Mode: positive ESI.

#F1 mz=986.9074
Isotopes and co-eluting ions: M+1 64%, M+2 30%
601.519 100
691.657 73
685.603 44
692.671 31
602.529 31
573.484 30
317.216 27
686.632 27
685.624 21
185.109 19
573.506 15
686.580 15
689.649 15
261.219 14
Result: The ion is C63H120NO6+. (p = 0.98). tR 11.0 min. Energy setting: 20.
Peak assignments: 573.506 C34H69O6+ | 601.519 C39H69O4+ | 686.632 C41H84NO6+ | 689.649 C45H85O4+ | 691.657 C45H87O4+

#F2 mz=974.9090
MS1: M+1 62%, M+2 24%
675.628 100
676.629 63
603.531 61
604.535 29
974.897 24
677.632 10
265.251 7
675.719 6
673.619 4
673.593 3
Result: The ion is C62H120NO6+. (p = 1.00). tR 11.0 min. Energy setting: 20.
Peak assignments: 265.251 C18H33O+ | 675.628 C44H83O4+ | 676.629 C43H82NO4+

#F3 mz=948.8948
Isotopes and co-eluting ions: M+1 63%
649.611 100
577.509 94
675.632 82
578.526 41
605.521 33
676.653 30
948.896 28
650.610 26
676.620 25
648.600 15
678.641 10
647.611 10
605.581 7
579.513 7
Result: The ion is C60H118NO6+. (p = 0.99). tR 10.9 min. Energy setting: 20.
Peak assignments: 649.611 C42H81O4+ | 650.610 C41H80NO4+ | 675.632 C44H83O4+ | 676.620 C43H82NO4+ | 678.641 C43H84NO4+ | 948.896 precursor

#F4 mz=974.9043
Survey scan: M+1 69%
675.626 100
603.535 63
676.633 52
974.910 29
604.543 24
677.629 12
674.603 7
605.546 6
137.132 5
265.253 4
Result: [M+NH4]+ of TG 59:2, C62H116O6 (rule-based lipid annotation). tR 11.0 min. Energy setting: 20.
Peak assignments: 137.132 C10H17+ | 603.535 C39H71O4+ | 675.626 C44H83O4+ | 974.910 precursor

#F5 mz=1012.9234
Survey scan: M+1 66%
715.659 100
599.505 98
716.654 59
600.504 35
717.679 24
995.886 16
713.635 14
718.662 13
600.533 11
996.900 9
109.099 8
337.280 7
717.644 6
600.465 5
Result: The ion is C65H122NO6+. (p = 1.00). tR 11.0 min. Energy setting: 20.
Peak assignments: 599.505 C39H67O4+ | 600.504 C38H66NO4+ | 715.659 C47H87O4+ | 716.654 C46H86NO4+ | 717.644 C46H85O5+ | 717.679 C47H89O4+ | 996.900 C64H118NO6+ (loss of CH4)

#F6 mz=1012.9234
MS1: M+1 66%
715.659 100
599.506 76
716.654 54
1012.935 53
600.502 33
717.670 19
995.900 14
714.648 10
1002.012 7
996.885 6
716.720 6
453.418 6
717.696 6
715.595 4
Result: The ion is C65H122NO6+. Class: Glycerolipids. (p = 1.00). tR 11.0 min. Energy setting: 20.
Peak assignments: 599.506 C39H67O4+ | 600.502 C38H66NO4+ | 715.659 C47H87O4+ | 716.654 C46H86NO4+ | 995.900 C65H119O6+ (loss of NH3) | 1012.935 precursor

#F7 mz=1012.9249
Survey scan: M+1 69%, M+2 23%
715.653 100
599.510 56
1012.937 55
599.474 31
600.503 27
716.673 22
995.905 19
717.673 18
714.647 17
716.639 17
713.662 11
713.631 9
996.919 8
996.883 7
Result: The ion is C65H122NO6+. (p = 1.00). tR 11.0 min. Energy setting: 20.
Peak assignments: 600.503 C38H66NO4+ | 713.662 C44H89O6+ | 714.647 C46H84NO4+ | 716.673 C43H90NO6+ | 717.673 C47H89O4+ | 995.905 C65H119O6+ (loss of NH3) | 1012.937 precursor

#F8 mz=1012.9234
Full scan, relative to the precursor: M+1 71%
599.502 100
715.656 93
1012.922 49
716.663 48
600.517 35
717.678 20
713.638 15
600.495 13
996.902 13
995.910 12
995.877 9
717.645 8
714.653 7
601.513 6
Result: The ion is C65H122NO6+. (p = 1.00). tR 11.0 min. Energy setting: 20.
Peak assignments: 599.502 C39H67O4+ | 600.495 C38H66NO4+ | 600.517 C35H70NO6+ | 715.656 C47H87O4+ | 717.645 C46H85O5+ | 717.678 C47H89O4+ | 996.902 C64H118NO6+ (loss of CH4) | 1012.922 precursor

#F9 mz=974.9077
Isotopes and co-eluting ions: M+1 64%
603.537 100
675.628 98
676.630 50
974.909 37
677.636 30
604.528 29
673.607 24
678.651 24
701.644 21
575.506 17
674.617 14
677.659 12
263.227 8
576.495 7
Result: The ion is C62H120NO6+. Class: Glycerolipids. (p = 1.00). tR 11.0 min. Energy setting: 20.
Peak assignments: 575.506 C37H67O4+ | 576.495 C36H66NO4+ | 603.537 C39H71O4+ | 604.528 C38H70NO4+ | 675.628 C44H83O4+ | 676.630 C43H82NO4+ | 701.644 C46H85O4+ | 974.909 precursor

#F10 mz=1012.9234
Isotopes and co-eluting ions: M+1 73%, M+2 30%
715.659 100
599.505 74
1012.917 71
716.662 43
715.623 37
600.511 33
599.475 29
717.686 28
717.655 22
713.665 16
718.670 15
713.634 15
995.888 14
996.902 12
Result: The ion is best explained as C65H122NO6+. tR 11.0 min. Energy setting: 20.
Peak assignments: 599.505 C39H67O4+ | 713.665 C44H89O6+ | 715.623 C46H83O5+ | 715.659 C47H87O4+ | 718.670 C46H88NO4+ | 996.902 C64H118NO6+ (loss of CH4) | 1012.917 precursor

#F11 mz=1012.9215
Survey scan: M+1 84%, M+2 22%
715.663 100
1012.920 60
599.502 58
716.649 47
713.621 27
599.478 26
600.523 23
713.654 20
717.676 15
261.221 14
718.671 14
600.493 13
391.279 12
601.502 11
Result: The ion is C65H122NO6+. (p = 0.95). tR 11.1 min. Energy setting: 20.
Peak assignments: 261.221 C18H29O+ | 599.502 C39H67O4+ | 600.523 C35H70NO6+ | 715.663 C47H87O4+ | 717.676 C47H89O4+ | 718.671 C46H88NO4+ | 1012.920 precursor

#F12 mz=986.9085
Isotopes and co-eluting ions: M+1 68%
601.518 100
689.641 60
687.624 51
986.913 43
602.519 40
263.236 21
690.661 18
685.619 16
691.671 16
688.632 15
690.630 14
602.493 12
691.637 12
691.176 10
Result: The ion is C63H120NO6+. (p = 0.98). tR 10.9 min. Energy setting: 20.
Peak assignments: 263.236 C18H31O+ | 601.518 C39H69O4+ | 685.619 C45H81O4+ | 689.641 C45H85O4+ | 986.913 precursor

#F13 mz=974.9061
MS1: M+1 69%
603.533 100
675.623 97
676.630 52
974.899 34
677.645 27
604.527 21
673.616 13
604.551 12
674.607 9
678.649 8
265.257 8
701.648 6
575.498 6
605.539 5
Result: The ion is C62H120NO6+. Class: Glycerolipids. (p = 0.99). tR 11.0 min. Energy setting: 20.
Peak assignments: 603.533 C39H71O4+ | 604.527 C38H70NO4+ | 604.551 C35H74NO6+ | 673.616 C44H81O4+ | 674.607 C43H80NO4+ | 676.630 C43H82NO4+ | 677.645 C44H85O4+ | 701.648 C46H85O4+

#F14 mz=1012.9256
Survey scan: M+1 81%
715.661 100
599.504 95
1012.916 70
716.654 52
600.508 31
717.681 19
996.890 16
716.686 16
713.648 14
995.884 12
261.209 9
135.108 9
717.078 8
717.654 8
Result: The ion is best explained as C65H122NO6+. tR 11.0 min. Energy setting: 20.
Peak assignments: 599.504 C39H67O4+ | 713.648 C47H85O4+ | 715.661 C47H87O4+ | 716.654 C46H86NO4+ | 717.681 C47H89O4+ | 996.890 C64H118NO6+ (loss of CH4)

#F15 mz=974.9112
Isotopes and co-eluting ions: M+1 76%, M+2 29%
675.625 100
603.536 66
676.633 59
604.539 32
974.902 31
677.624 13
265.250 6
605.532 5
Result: Level 3: TG 59:2 | C62H116O6 | [M+NH4]+. Only the total of carbons and double bonds is known. tR 10.9 min. Energy setting: 20.
Peak assignments: 603.536 C39H71O4+ | 675.625 C44H83O4+ | 974.902 precursor

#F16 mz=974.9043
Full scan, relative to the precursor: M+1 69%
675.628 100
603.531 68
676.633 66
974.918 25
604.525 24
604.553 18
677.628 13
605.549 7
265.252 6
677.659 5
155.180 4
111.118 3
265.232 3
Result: triacylglycerol; TG 59:2; C62H116O6; [M+NH4]+. tR 10.9 min. Energy setting: 20.
Peak assignments: 265.252 C18H33O+ | 604.553 C35H74NO6+ | 605.549 C39H73O4+ | 675.628 C44H83O4+ | 974.918 precursor

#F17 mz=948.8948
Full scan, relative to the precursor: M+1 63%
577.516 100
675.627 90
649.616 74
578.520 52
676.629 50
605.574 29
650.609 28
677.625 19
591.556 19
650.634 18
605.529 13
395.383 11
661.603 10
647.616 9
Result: The ion is C60H118NO6+. (p = 0.99). tR 10.9 min. Energy setting: 20.
Peak assignments: 577.516 C37H69O4+ | 578.520 C36H68NO4+ | 649.616 C42H81O4+ | 650.609 C41H80NO4+ | 675.627 C44H83O4+ | 676.629 C43H82NO4+

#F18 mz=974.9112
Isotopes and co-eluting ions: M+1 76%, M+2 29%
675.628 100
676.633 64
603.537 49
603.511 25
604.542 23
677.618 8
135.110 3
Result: triacylglycerol; TG 59:2; C62H116O6; [M+NH4]+. tR 10.9 min. Energy setting: 20.
Peak assignments: 603.537 C39H71O4+ | 675.628 C44H83O4+

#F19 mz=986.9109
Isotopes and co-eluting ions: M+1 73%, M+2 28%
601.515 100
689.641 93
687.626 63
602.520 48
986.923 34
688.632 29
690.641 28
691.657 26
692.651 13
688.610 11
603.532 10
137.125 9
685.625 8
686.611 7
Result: The ion is C63H120NO6+. Class: Glycerolipids. (p = 1.00). tR 10.9 min. Energy setting: 20.
Peak assignments: 601.515 C39H69O4+ | 603.532 C39H71O4+ | 686.611 C44H80NO4+ | 687.626 C45H83O4+ | 689.641 C45H85O4+ | 691.657 C45H87O4+ | 692.651 C44H86NO4+ | 986.923 precursor

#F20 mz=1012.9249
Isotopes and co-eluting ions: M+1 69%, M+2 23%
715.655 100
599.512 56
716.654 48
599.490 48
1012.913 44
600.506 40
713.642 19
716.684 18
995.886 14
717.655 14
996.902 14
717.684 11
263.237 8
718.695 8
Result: The ion is C65H122NO6+. (p = 0.99). tR 11.0 min. Energy setting: 20.
Peak assignments: 263.237 C18H31O+ | 713.642 C47H85O4+ | 716.654 C46H86NO4+ | 996.902 C64H118NO6+ (loss of CH4)

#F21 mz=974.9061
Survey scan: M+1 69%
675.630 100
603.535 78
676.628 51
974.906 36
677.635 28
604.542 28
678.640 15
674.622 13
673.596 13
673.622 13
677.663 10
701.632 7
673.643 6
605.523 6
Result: The ion is C62H120NO6+. (p = 1.00). tR 11.0 min. Energy setting: 20.
Peak assignments: 603.535 C39H71O4+ | 675.630 C44H83O4+ | 676.628 C43H82NO4+ | 678.640 C43H84NO4+ | 974.906 precursor

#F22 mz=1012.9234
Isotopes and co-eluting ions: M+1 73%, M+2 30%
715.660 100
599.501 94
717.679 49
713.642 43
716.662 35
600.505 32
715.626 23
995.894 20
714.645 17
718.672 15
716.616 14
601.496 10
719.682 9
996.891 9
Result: The ion is C65H122NO6+. Class: Glycerolipids. (p = 1.00). tR 11.0 min. Energy setting: 20.
Peak assignments: 599.501 C39H67O4+ | 713.642 C47H85O4+ | 715.626 C46H83O5+ | 715.660 C47H87O4+ | 716.616 C45H82NO5+ | 717.679 C47H89O4+ | 718.672 C46H88NO4+ | 996.891 C64H118NO6+ (loss of CH4)

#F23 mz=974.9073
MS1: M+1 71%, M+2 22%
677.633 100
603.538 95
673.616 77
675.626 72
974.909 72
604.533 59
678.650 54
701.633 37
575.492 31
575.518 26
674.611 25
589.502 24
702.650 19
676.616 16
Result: The ion is C62H120NO6+. Class: Glycerolipids. (p = 0.99). tR 11.1 min. Energy setting: 20.
Peak assignments: 603.538 C39H71O4+ | 604.533 C38H70NO4+ | 673.616 C44H81O4+ | 674.611 C43H80NO4+ | 675.626 C44H83O4+ | 974.909 precursor

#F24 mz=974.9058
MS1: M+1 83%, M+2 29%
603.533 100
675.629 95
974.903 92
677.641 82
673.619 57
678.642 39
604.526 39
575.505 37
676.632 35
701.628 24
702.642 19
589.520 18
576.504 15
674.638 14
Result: The ion is best explained as C62H120NO6+. tR 11.0 min. Energy setting: 20.
Peak assignments: 575.505 C37H67O4+ | 576.504 C36H66NO4+ | 589.520 C38H69O4+ | 603.533 C39H71O4+ | 604.526 C38H70NO4+ | 673.619 C44H81O4+ | 675.629 C44H83O4+ | 677.641 C44H85O4+ | 702.642 C45H84NO4+ | 974.903 precursor

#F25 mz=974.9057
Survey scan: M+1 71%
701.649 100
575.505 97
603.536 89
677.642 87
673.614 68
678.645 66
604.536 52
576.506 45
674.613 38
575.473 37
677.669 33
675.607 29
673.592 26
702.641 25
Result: The ion is C62H120NO6+. (p = 0.99). tR 11.1 min. Energy setting: 20.
Peak assignments: 575.505 C37H67O4+ | 603.536 C39H71O4+ | 604.536 C38H70NO4+ | 673.614 C44H81O4+ | 674.613 C43H80NO4+ | 677.642 C44H85O4+ | 678.645 C43H84NO4+ | 701.649 C46H85O4+ | 702.641 C45H84NO4+

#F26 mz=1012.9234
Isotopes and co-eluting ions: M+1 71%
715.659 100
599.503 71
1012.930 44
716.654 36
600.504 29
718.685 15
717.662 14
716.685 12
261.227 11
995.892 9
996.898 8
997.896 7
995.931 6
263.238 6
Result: The ion is C65H122NO6+. (p = 1.00). tR 11.0 min. Energy setting: 20.
Peak assignments: 263.238 C18H31O+ | 599.503 C39H67O4+ | 715.659 C47H87O4+ | 716.654 C46H86NO4+ | 996.898 C64H118NO6+ (loss of CH4) | 1012.930 precursor

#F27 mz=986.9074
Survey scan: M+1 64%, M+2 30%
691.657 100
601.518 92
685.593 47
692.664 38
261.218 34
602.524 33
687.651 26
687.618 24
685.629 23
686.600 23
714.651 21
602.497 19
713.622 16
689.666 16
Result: The ion is C63H120NO6+. (p = 0.98). tR 11.0 min. Energy setting: 20.
Peak assignments: 601.518 C39H69O4+ | 687.651 C42H87O6+ | 691.657 C45H87O4+

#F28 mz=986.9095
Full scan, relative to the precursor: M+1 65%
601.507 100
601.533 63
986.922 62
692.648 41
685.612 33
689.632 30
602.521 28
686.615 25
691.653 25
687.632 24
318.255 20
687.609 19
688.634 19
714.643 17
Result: The ion is C63H120NO6+. Class: Glycerolipids. (p = 0.90). tR 11.0 min. Energy setting: 20.
Peak assignments: 685.612 C45H81O4+ | 686.615 C44H80NO4+ | 687.632 C45H83O4+ | 714.643 C46H84NO4+ | 986.922 precursor

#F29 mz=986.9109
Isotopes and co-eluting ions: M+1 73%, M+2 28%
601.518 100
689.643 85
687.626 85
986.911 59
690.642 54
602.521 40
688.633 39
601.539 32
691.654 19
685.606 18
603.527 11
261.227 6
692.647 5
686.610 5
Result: The ion is C63H120NO6+. Class: Glycerolipids. (p = 1.00). tR 10.9 min. Energy setting: 20.
Peak assignments: 601.518 C39H69O4+ | 601.539 C36H73O6+ | 687.626 C45H83O4+ | 689.643 C45H85O4+ | 690.642 C44H84NO4+ | 986.911 precursor

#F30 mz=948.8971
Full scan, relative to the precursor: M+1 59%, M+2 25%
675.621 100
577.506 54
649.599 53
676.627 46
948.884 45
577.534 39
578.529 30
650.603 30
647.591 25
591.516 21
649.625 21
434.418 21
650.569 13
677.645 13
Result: The ion is C60H118NO6+. Class: Glycerolipids. (p = 0.95). tR 11.0 min. Energy setting: 20.
Peak assignments: 650.569 C40H76NO5+ | 677.645 C44H85O4+

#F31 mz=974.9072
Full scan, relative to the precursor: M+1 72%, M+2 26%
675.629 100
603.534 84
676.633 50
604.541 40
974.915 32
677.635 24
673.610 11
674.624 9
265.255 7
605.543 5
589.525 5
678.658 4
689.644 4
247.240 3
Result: The ion is C62H120NO6+. (p = 1.00). tR 11.0 min. Energy setting: 20.
Peak assignments: 265.255 C18H33O+ | 589.525 C38H69O4+ | 603.534 C39H71O4+ | 673.610 C44H81O4+ | 675.629 C44H83O4+ | 689.644 C45H85O4+ | 974.915 precursor

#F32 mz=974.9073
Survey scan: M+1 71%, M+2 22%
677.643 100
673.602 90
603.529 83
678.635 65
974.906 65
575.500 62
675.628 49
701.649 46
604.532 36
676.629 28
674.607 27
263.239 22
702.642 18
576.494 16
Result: The ion is C62H120NO6+. (p = 0.99). tR 11.1 min. Energy setting: 20.
Peak assignments: 263.239 C18H31O+ | 675.628 C44H83O4+ | 676.629 C43H82NO4+ | 677.643 C44H85O4+ | 701.649 C46H85O4+ | 702.642 C45H84NO4+ | 974.906 precursor

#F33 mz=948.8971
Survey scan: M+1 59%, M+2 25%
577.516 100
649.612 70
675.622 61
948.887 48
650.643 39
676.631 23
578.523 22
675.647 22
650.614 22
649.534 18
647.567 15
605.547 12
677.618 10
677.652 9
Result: The ion is C60H118NO6+. (p = 1.00). tR 11.0 min. Energy setting: 20.
Peak assignments: 577.516 C37H69O4+ | 605.547 C39H73O4+ | 649.612 C42H81O4+ | 650.643 C42H84NO3+ | 948.887 precursor

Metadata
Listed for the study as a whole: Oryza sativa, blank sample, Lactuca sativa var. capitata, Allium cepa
Acquired on: Waters Xevo G2 Q-Tof
Sample metadata: tissue: seed; organism: Glycine max; bio material: MAFF:JP28856; cultivar: Misuzu; biomaterial provider: NARO Genebank
Project: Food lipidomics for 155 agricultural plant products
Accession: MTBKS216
